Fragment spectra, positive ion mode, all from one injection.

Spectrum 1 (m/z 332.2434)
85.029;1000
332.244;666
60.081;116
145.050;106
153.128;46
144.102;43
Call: Lipid: CAR 10:0;O (C17H33NO5, [M+H]+). RT 3.5 min.

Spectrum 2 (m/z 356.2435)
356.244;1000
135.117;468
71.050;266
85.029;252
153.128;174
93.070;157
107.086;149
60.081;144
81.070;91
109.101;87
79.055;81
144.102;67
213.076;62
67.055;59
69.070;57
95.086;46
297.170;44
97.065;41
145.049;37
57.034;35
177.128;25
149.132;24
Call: Lipid: CAR 12:2;O (C19H33NO5, [M+H]+). RT 3.6 min.

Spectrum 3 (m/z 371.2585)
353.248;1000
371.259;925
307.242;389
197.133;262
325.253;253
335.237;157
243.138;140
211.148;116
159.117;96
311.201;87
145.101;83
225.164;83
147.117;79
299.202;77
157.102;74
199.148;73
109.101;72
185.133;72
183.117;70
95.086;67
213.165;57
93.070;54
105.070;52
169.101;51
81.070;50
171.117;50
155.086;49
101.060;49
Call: Composition C24H35O3+; not identified further. Likely class: Steroids and steroid derivatives. Estimated probability 1.00. RT 3.6 min.

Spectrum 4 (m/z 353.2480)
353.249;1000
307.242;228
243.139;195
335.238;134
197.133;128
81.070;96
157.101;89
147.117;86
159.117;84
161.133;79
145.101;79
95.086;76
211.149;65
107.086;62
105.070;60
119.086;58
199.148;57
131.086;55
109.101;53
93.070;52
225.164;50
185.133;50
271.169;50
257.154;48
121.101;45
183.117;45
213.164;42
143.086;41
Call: Composition C24H33O2+; not identified further. Likely class: Steroids and steroid derivatives. Estimated probability 1.00. Co-elutes with scan 3, which gives this ion as a fragment: possibly formed in the source. RT 3.6 min.

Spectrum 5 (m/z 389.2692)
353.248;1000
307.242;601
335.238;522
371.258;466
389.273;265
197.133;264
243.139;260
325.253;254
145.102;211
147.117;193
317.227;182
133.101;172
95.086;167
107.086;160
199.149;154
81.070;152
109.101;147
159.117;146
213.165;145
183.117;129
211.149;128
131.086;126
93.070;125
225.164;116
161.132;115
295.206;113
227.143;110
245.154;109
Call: Composition C24H37O4+; not identified further. Likely class: Steroids and steroid derivatives. Estimated probability 1.00. RT 3.6 min.

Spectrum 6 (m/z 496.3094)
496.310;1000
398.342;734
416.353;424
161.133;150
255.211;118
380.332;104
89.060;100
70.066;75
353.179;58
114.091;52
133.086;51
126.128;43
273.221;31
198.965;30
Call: C27H46NO5S+; most likely C27H45NO5S as [M+H]+. No structure assigned. Likely class: Steroids and steroid derivatives. Estimated probability 0.96. RT 3.6 min.
Chance of each structure for C27H45NO5S [M+H]+: CC1CCC2(NC1)OC1CC3C4CCC5CC(OS(=O)(=O)O)CCC5(C)C4CCC3(C)C1C2C (in silico) 0.19 | not listed 0.81

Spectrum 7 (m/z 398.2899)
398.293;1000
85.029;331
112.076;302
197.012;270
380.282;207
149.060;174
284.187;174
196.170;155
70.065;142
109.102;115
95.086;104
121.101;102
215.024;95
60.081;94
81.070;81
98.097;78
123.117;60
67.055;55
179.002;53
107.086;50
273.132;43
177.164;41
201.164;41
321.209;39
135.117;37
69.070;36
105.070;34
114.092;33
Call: Fragments are those of a acylcarnitine. Mass fits CAR 15:2;O, C22H39NO5, as [M+H]+. RT 3.6 min.

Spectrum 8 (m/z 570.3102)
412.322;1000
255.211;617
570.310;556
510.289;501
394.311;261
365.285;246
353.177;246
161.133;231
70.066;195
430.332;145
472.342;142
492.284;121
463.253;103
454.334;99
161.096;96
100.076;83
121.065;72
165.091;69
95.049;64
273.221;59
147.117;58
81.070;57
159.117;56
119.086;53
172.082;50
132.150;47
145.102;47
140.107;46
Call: C29H48NO8S+; most likely C29H47NO8S as [M+H]+. No structure assigned. Likely class: Steroids and steroid derivatives. Estimated probability 0.95. RT 3.7 min.

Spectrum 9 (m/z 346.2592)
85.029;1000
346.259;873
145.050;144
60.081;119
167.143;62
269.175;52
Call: CAR 11:0;O, C18H35NO5, [M+H]+; acylcarnitine by its class-specific fragments. Only the carbons, unsaturation and extra oxygens of the chain are known. RT 3.7 min.

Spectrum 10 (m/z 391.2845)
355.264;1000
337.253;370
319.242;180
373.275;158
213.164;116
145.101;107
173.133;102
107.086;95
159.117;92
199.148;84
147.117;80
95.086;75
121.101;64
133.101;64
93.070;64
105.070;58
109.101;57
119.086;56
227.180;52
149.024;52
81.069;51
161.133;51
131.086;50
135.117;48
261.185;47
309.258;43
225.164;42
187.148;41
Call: Composition C24H39O4+; not identified further. Likely class: Steroids and steroid derivatives. Estimated probability 1.00. RT 3.7 min.

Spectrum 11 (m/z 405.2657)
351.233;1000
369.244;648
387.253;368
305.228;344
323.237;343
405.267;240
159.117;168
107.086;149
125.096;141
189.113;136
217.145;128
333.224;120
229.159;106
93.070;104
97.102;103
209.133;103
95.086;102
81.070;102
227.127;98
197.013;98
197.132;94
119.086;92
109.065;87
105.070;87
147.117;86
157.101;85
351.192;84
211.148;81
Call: [M+H]+ of C24H36O5. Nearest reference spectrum 3a-7,12-diketo-cholanic-acid, CC(CCC(=O)O)C1CCC2C3C(=O)CC4CC(O)CCC4(C)C3CC(=O)C12C; the fit is partial, so an isomer is as likely. Class: Lipids and lipid-like molecules > Steroids and steroid derivatives. RT 3.8 min.

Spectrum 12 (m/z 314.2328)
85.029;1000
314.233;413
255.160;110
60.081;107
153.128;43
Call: Lipid CAR 10:1 (C17H32NO4, [M]+), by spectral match. Double-bond position and branching are not determined. Compound class: acylcarnitine. RT 3.8 min.

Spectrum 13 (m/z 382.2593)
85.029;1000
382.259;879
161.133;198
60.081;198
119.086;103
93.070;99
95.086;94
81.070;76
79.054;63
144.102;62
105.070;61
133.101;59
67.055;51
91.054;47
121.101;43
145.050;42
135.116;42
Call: [M+H]+ of CAR 14:3;O, C21H35NO5 (rule-based lipid annotation). The places of the oxygens and of any double bond are not determined. RT 3.9 min.

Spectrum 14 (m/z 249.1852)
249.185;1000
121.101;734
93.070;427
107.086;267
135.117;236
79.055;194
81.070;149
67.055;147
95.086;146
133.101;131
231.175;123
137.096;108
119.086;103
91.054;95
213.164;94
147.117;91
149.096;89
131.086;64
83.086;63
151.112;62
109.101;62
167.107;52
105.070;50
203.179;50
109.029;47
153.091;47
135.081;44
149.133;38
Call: Composition C16H25O2+; not identified further. Estimated probability 1.00. RT 3.9 min.

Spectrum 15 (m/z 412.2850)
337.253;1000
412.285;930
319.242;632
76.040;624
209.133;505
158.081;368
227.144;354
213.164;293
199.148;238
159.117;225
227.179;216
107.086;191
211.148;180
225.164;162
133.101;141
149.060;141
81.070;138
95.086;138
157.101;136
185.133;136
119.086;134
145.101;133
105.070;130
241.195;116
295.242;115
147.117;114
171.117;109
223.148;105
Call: Composition C26H38NO3+; not identified further. Likely class: Steroids and steroid derivatives. Estimated probability 0.99. RT 3.9 min.

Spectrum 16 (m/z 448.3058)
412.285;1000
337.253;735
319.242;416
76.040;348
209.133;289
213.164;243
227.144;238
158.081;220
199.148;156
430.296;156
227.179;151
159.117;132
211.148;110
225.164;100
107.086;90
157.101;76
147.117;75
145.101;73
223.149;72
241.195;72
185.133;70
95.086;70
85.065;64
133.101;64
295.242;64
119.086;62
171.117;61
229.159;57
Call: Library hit: glycocholic acid; C26H43NO6; [M+H-H2O]+; CC(CCC(=O)NCC(=O)O)C1CCC2C3C(O)CC4CC(O)CCC4(C)C3CC(O)C12C. Compound class: Steroids and steroid derivatives. RT 3.9 min.

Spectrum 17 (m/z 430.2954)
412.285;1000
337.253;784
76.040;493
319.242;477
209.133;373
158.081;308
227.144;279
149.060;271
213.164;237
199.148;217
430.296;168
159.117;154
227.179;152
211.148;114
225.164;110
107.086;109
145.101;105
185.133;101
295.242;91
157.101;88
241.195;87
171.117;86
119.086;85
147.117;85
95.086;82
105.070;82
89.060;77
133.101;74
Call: Composition C26H40NO4+; not identified further. Likely class: Steroids and steroid derivatives. Estimated probability 1.00. Co-elutes with scan 16, which gives this ion as a fragment: possibly formed in the source. RT 3.9 min.

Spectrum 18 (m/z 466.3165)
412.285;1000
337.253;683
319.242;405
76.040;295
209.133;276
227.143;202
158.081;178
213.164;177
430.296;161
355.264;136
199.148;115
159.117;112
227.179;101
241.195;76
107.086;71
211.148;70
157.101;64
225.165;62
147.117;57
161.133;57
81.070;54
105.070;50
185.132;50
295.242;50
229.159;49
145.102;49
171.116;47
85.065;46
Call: glycocholic acid, C26H43NO6, [M+H]+, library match (level 2). SMILES C12(C)CCC(O)CC1CC(O)C1C2CC(O)C2(C)C(C(C)CCC(=O)NCC(=O)O)CCC12 No standard was run, so an isomer is possible. Belongs to Steroids and steroid derivatives. RT 3.9 min.

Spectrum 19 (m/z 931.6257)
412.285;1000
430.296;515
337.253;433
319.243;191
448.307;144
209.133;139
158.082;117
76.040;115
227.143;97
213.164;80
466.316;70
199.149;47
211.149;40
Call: Composition C52H87N2O12+; not identified further. Likely class: Steroids and steroid derivatives. Estimated probability 1.00. RT 3.9 min.
Chance of each structure for C26H43NO6 [2M+H]+: glycocholic acid, CC(CCC(=O)NCC(=O)O)C1CCC2C3C(O)CC4CC(O)CCC4(C)C3CC(O)C12C 0.30 | CC(CCC(=O)NCC(=O)O)C1CCC2C3(O)CCC4CC(O)CCC4(C)C3CC(O)C12C 0.08 | glycohyocholic acid, CC(CCC(=O)NCC(=O)O)C1CCC2C3C(O)C(O)C4CC(O)CCC4(C)C3CCC12C 0.05 | not listed 0.57

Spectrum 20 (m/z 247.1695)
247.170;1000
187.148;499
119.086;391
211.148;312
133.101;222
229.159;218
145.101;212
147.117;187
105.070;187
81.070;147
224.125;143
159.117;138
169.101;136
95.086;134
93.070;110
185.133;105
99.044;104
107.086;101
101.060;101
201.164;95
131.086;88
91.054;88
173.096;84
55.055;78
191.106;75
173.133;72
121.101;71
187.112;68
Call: Composition C16H23O2+; not identified further. Estimated probability 1.00. RT 3.9 min.

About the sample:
Species: Homo sapiens
Mass spectrometer: Q Exactive
Preparation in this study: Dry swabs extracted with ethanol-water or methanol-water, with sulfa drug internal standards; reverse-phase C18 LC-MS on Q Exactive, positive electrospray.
Run details: extract: ethanol-water (9:1); treatment: bacteriophage therapy with antibiotics; method: C18 reverse phase, positive ESI, Q Exactive; material: feces swab; time: day 6; clinical group: Staphylococcus aureus device infection
Data set: Bacteriophage
